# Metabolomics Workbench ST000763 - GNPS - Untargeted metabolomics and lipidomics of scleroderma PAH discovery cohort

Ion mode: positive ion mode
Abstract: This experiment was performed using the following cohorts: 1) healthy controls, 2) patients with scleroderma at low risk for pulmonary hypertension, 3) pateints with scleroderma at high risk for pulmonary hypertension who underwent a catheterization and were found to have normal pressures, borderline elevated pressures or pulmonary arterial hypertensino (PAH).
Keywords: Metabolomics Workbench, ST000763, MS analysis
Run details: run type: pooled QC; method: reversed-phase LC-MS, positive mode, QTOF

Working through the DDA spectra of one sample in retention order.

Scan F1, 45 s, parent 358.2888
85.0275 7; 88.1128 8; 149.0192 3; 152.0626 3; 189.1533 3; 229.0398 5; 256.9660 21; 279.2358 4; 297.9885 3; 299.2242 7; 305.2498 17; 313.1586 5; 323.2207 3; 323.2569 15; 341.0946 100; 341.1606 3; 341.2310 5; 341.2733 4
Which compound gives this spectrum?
Not annotated.

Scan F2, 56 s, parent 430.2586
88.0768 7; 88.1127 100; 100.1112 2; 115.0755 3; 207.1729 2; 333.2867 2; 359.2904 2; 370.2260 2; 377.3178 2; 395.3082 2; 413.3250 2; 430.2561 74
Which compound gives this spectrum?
Unknown.
